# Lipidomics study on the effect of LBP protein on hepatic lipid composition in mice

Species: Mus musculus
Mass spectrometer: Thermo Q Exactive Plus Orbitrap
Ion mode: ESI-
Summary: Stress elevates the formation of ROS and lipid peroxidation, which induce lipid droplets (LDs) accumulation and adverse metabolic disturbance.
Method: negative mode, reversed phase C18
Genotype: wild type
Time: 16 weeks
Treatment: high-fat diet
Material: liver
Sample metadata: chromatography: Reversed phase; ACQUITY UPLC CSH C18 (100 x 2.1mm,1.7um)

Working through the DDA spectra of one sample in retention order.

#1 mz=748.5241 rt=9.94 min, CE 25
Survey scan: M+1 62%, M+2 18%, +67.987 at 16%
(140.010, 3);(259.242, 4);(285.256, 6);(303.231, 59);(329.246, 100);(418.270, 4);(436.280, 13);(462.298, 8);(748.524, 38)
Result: The ion is C43H75NO7P-. Likely class: Glycerophospholipids.
Peaks: 285.256 C21H33-; 303.231 C20H31O2-; 329.246 C22H33O2-; 418.270 C21H41NO5P-; 436.280 C21H43NO6P-; 748.524 C43H75NO7P- (precursor)

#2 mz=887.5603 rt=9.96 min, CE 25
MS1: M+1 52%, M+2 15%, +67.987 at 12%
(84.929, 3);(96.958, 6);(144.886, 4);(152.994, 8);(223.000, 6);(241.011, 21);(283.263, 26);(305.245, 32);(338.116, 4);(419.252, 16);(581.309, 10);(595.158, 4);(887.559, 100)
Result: PI 18:0_20:3, C47H85O13P, [M-H]-; phosphatidylinositol by its class-specific fragments.
Peaks: 152.994 C3H6O5P-; 223.000 C6H8O7P-; 241.011 C6H10O8P-; 283.263 C18H35O2-; 887.559 C47H84O13P- (precursor)

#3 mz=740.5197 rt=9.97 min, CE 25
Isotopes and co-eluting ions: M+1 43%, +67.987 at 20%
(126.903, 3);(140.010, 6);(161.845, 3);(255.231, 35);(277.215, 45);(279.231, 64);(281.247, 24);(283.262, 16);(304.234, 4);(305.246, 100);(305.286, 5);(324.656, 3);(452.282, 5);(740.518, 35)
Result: Fragments are those of a phosphatidylethanolamine. Mass fits PE 36:3, C41H76NO8P, as [M-H]-. Only the total of carbons and double bonds is known.
Peaks: 140.010 C2H7NO4P-; 255.231 C16H31O2-; 277.215 C18H29O2-; 279.231 C18H31O2-; 281.247 C18H33O2-; 283.262 C18H35O2-; 305.246 C20H33O2-; 740.518 C41H75NO8P- (precursor)

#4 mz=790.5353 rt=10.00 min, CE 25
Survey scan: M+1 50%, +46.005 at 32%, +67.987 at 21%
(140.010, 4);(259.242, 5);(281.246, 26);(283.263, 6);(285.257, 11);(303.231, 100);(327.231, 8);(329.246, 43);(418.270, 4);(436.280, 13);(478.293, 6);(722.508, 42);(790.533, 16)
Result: [M-H]- of PE 18:1_22:5, C45H78NO8P (rule-based lipid annotation).
Peaks: 281.246 C18H33O2-; 285.257 C21H33-; 303.231 C20H31O2-; 327.231 C22H31O2-; 329.246 C22H33O2-; 418.270 C21H41NO5P-; 436.280 C21H43NO6P-; 722.508 C41H73NO7P- (C4H4O lost); 790.533 C45H77NO8P- (precursor)

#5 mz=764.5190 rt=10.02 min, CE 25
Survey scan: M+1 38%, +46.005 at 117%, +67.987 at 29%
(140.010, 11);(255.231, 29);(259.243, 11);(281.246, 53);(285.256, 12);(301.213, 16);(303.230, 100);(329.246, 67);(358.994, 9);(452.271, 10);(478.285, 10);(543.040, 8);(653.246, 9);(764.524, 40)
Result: Level 3: PE 38:5 | C43H76NO8P | [M-H]-.
Peaks: 140.010 C6H4O4-•; 255.231 C16H31O2-; 281.246 C18H33O2-; 285.256 C21H33-; 303.230 C20H31O2-; 329.246 C22H33O2-; 764.524 C43H75NO8P- (precursor)

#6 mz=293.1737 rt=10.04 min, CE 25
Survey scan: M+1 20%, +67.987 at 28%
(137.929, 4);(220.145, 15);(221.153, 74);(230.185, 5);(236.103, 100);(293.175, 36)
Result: Ion C17H25O4-, likely [M-H]- of C17H26O4; structure open.
Peaks: 220.145 C14H20O2-•; 221.153 C14H21O2- (C3H4O2 lost); 236.103 C13H16O4-•; 293.175 C17H25O4- (precursor)
Structure candidates for C17H26O4 [M-H]-, most likely first: 0.37 CC(C)(C)C1=CC(O)(CCC(=O)O)C=C(C(C)(C)C)C1=O; 0.04 CCOC(=O)C1=CC(O)(C(C)(C)C)C(=O)C(C(C)(C)C)=C1; 0.04 (3,5-ditert-butyl-4-hydroxyphenyl) 3-hydroxypropanoate, CC(C)(C)c1cc(OC(=O)CCO)cc(C(C)(C)C)c1O; 0.55 other

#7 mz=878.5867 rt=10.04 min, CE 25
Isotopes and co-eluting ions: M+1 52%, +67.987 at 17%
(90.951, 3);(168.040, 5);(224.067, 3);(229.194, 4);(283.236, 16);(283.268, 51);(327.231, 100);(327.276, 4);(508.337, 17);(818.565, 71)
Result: Ion C49H85NO10P-, likely [M+HCOO]- of C48H84NO8P; structure open. Likely class: Glycerophospholipids.
Peaks: 327.231 C22H31O2-; 508.337 C25H51NO7P-; 818.565 C47H81NO8P- (C2H4O2 lost)

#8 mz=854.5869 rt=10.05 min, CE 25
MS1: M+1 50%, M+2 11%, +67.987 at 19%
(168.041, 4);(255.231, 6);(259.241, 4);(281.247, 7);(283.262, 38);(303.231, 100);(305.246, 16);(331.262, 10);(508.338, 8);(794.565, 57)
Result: Level 3: PC 18:0_20:4 | C46H84NO8P | [M+HCOO]-.
Peaks: 255.231 C16H31O2-; 281.247 C18H33O2-; 283.262 C18H35O2-; 303.231 C20H31O2-; 305.246 C20H33O2-; 331.262 C22H35O2-; 508.338 C25H51NO7P-; 794.565 C45H81NO8P- (C2H4O2 lost)

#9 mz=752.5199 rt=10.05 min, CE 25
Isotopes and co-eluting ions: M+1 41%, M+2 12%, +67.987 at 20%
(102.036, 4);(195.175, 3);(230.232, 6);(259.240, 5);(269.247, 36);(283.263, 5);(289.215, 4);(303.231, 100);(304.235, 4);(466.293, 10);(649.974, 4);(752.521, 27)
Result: Ion C42H75NO8P-, likely [M-H]- of C42H76NO8P; structure open. Likely class: Glycerophospholipids.
Peaks: 269.247 C17H33O2-; 283.263 C18H35O2-; 289.215 C19H29O2-; 303.231 C20H31O2-; 752.521 C42H75NO8P- (precursor)

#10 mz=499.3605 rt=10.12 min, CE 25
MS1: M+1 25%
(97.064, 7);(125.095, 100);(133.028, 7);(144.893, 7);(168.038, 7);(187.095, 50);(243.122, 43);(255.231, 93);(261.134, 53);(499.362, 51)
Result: The ion is C28H51O7-. Likely class: Glycerolipids.
Peaks: 125.095 C8H13O-; 133.028 C8H5O2-; 187.095 C9H15O4-; 243.122 C12H19O5-; 255.231 C16H31O2-; 499.362 C28H51O7- (precursor)

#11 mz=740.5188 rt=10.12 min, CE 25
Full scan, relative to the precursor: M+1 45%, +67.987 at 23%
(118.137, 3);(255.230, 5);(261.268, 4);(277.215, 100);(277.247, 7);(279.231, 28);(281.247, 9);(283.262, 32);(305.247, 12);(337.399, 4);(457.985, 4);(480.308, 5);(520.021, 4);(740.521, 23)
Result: Ion C41H75NO8P-, likely [M-H]- of C41H76NO8P; structure open. Likely class: Glycerophospholipids.
Peaks: 277.215 C18H29O2-; 279.231 C18H31O2-; 281.247 C18H33O2-; 283.262 C18H35O2-; 305.247 C20H33O2-; 740.521 C41H75NO8P- (precursor)

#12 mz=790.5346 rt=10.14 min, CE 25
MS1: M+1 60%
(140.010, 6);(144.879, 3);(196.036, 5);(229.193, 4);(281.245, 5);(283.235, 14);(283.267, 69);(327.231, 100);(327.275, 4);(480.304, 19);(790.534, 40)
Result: Ion C45H77NO8P-, likely [M-H]- of C45H78NO8P; structure open. Likely class: Glycerophospholipids.
Peaks: 140.010 C2H7NO4P-; 196.036 C5H11NO5P-; 327.231 C22H31O2-; 480.304 C23H47NO7P-; 790.534 C45H77NO8P- (precursor)

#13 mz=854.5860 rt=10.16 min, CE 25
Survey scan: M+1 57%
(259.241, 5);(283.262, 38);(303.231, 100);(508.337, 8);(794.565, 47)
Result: Level 3: PC 18:0_20:4 | C46H84NO8P | [M+HCOO]-.
Peaks: 259.241 C19H31-; 283.262 C18H35O2-; 303.231 C20H31O2-; 508.337 C25H51NO7P-; 794.565 C45H81NO8P- (C2H4O2 lost)

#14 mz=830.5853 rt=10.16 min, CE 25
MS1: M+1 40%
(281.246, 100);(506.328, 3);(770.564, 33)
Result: phosphatidylcholine; PC 18:1_18:1; C44H84NO8P; [M+HCOO]-.
Peaks: 281.246 C18H33O2-; 770.564 C43H81NO8P- (C2H4O2 lost)

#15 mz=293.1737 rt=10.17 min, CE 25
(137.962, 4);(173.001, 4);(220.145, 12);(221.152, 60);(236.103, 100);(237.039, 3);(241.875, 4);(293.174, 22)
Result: Ion C17H25O4-, likely [M-H]- of C17H26O4; structure open.
Peaks: 220.145 C14H20O2-•; 221.152 C14H21O2- (C3H4O2 lost); 236.103 C13H16O4-•; 293.174 C17H25O4- (precursor)
Structure candidates for C17H26O4 [M-H]-, most likely first: 0.37 CC(C)(C)C1=CC(O)(CCC(=O)O)C=C(C(C)(C)C)C1=O; 0.04 CCOC(=O)C1=CC(O)(C(C)(C)C)C(=O)C(C(C)(C)C)=C1; 0.04 (3,5-ditert-butyl-4-hydroxyphenyl) 3-hydroxypropanoate, CC(C)(C)c1cc(OC(=O)CCO)cc(C(C)(C)C)c1O; 0.55 other

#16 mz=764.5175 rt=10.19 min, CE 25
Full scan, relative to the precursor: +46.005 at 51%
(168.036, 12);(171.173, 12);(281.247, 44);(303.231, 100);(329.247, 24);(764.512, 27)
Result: Ion C43H75NO8P-, likely [M-H]- of C43H76NO8P; structure open. Likely class: Glycerophospholipids.
Peaks: 281.247 C18H33O2-; 303.231 C20H31O2-; 329.247 C22H33O2-; 764.512 C43H75NO8P- (precursor)

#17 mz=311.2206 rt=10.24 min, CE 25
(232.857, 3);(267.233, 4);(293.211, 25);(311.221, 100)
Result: Ion C18H31O4-, likely [M-H]- of C18H32O4; structure open. Likely class: Fatty Acyls.
Peaks: 293.211 C18H29O3- (H2O lost); 311.221 C18H31O4- (precursor)

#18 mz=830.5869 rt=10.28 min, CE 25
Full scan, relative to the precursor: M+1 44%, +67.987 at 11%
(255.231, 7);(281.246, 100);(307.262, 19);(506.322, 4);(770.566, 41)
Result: [M+HCOO]- of PC 18:1_18:1, C44H84NO8P (rule-based lipid annotation).
Peaks: 255.231 C16H31O2-; 281.246 C18H33O2-; 307.262 C20H35O2-; 506.322 C25H49NO7P-; 770.566 C43H81NO8P- (C2H4O2 lost)

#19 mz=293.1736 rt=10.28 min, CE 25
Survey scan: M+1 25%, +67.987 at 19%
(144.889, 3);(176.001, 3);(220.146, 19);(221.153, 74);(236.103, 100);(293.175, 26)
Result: Ion C17H25O4-, likely [M-H]- of C17H26O4; structure open.
Peaks: 220.146 C14H20O2-•; 221.153 C14H21O2- (C3H4O2 lost); 236.103 C13H16O4-•; 293.175 C17H25O4- (precursor)
Structure candidates for C17H26O4 [M-H]-, most likely first: 0.37 CC(C)(C)C1=CC(O)(CCC(=O)O)C=C(C(C)(C)C)C1=O; 0.04 CCOC(=O)C1=CC(O)(C(C)(C)C)C(=O)C(C(C)(C)C)=C1; 0.04 (3,5-ditert-butyl-4-hydroxyphenyl) 3-hydroxypropanoate, CC(C)(C)c1cc(OC(=O)CCO)cc(C(C)(C)C)c1O; 0.55 other

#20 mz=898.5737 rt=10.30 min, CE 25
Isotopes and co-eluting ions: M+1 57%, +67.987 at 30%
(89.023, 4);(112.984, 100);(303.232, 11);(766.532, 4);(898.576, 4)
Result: The ion is C46H86NNaO12P-. Another ion of the same compound would help confirm this.
Peaks: 112.984 C2H2NaO4-; 898.576 C46H86NNaO12P- (precursor)

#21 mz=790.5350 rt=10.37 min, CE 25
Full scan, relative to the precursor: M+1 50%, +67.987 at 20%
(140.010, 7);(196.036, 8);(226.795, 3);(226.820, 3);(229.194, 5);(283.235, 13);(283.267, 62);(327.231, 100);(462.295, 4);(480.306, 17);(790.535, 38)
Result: Ion C45H77NO8P-, likely [M-H]- of C45H78NO8P; structure open. Likely class: Glycerophospholipids.
Peaks: 140.010 C2H7NO4P-; 196.036 C5H11NO5P-; 229.194 C17H25-; 327.231 C22H31O2-; 462.295 C23H45NO6P-; 480.306 C23H47NO7P-; 790.535 C45H77NO8P- (precursor)

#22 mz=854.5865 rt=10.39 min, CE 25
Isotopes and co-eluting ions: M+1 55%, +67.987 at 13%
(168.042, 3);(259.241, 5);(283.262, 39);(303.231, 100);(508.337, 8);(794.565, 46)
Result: Level 3: PC 18:0_20:4 | C46H84NO8P | [M+HCOO]-.
Peaks: 259.241 C19H31-; 283.262 C18H35O2-; 303.231 C20H31O2-; 508.337 C25H51NO7P-; 794.565 C45H81NO8P- (C2H4O2 lost)

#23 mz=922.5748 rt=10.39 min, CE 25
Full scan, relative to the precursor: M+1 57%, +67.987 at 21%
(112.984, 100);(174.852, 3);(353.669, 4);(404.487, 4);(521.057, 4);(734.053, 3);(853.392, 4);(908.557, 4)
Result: The ion is C48H86NNaO12P-. Another ion of the same compound would help confirm this.
Peaks: 112.984 C2H2NaO4-

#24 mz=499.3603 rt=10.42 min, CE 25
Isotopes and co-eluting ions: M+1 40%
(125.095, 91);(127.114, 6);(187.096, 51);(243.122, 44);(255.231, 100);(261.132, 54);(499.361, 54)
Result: The ion is C28H51O7-. Likely class: Glycerolipids.
Peaks: 125.095 C8H13O-; 187.096 C9H15O4-; 243.122 C12H19O5-; 255.231 C16H31O2-; 261.132 C12H21O6-; 499.361 C28H51O7- (precursor)

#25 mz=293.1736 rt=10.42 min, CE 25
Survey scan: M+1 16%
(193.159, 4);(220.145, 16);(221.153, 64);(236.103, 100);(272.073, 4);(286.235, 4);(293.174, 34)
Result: Ion C17H25O4-, likely [M-H]- of C17H26O4; structure open.
Peaks: 193.159 C13H21O- (C4H4O3 lost); 220.145 C14H20O2-•; 221.153 C14H21O2- (C3H4O2 lost); 236.103 C13H16O4-•; 293.174 C17H25O4- (precursor)
Structure candidates for C17H26O4 [M-H]-, most likely first: 0.37 CC(C)(C)C1=CC(O)(CCC(=O)O)C=C(C(C)(C)C)C1=O; 0.04 CCOC(=O)C1=CC(O)(C(C)(C)C)C(=O)C(C(C)(C)C)=C1; 0.04 (3,5-ditert-butyl-4-hydroxyphenyl) 3-hydroxypropanoate, CC(C)(C)c1cc(OC(=O)CCO)cc(C(C)(C)C)c1O; 0.55 other

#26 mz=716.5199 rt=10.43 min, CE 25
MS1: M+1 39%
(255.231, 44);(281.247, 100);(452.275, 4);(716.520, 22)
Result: Level 3: PE 16:0_18:1 | C39H76NO8P | [M-H]-. Double-bond positions are not determined.
Peaks: 255.231 C16H31O2-; 281.247 C18H33O2-; 452.275 C21H43NO7P-; 716.520 C39H75NO8P- (precursor)

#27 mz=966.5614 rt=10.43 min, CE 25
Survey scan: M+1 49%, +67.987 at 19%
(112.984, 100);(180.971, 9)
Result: Unassigned.

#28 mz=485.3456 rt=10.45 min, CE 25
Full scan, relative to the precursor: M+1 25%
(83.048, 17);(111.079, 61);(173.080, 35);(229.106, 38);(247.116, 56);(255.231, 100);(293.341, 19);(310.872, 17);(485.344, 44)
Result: The ion is C27H49O7-. Likely class: Glycerolipids.
Peaks: 173.080 C8H13O4-; 229.106 C11H17O5-; 255.231 C16H31O2-; 485.344 C27H49O7- (precursor)

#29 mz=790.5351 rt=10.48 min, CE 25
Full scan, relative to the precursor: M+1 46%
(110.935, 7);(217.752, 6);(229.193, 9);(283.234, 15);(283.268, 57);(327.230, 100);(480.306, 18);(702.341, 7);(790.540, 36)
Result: Ion C45H77NO8P-, likely [M-H]- of C45H78NO8P; structure open. Likely class: Glycerophospholipids.
Peaks: 327.230 C22H31O2-; 480.306 C23H47NO7P-; 790.540 C45H77NO8P- (precursor)

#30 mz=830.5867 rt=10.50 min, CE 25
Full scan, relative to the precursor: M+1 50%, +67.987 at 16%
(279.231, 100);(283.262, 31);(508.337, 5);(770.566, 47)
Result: Lipid: PC 18:0_18:2 (C44H84NO8P, [M+HCOO]-).
Peaks: 279.231 C18H31O2-; 283.262 C18H35O2-; 508.337 C25H51NO7P-; 770.566 C43H81NO8P- (C2H4O2 lost)

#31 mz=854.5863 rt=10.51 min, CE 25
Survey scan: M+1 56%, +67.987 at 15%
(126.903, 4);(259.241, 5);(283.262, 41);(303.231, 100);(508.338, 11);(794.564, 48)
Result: Lipid: PC 18:0_20:4 (C46H84NO8P, [M+HCOO]-).
Peaks: 259.241 C19H31-; 283.262 C18H35O2-; 303.231 C20H31O2-; 508.338 C25H51NO7P-; 794.564 C45H81NO8P- (C2H4O2 lost)

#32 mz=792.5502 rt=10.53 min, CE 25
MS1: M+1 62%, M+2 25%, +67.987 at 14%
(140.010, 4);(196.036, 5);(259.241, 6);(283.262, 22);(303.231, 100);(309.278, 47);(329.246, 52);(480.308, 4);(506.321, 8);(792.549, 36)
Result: Fragments are those of a phosphatidylethanolamine. Mass fits PE 40:5, C45H80NO8P, as [M-H]-.
Peaks: 140.010 C2H7NO4P-; 196.036 C5H11NO5P-; 259.241 C19H31-; 283.262 C18H35O2-; 303.231 C20H31O2-; 309.278 C20H37O2-; 329.246 C22H33O2-; 506.321 C25H49NO7P-; 792.549 C45H79NO8P- (precursor)

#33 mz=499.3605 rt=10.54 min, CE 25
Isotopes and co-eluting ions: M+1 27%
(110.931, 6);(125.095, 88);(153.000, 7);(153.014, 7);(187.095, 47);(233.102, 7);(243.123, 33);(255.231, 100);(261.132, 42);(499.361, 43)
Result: The ion is C28H51O7-. Likely class: Glycerolipids.
Peaks: 125.095 C8H13O-; 187.095 C9H15O4-; 243.123 C12H19O5-; 255.231 C16H31O2-; 261.132 C12H21O6-; 499.361 C28H51O7- (precursor)
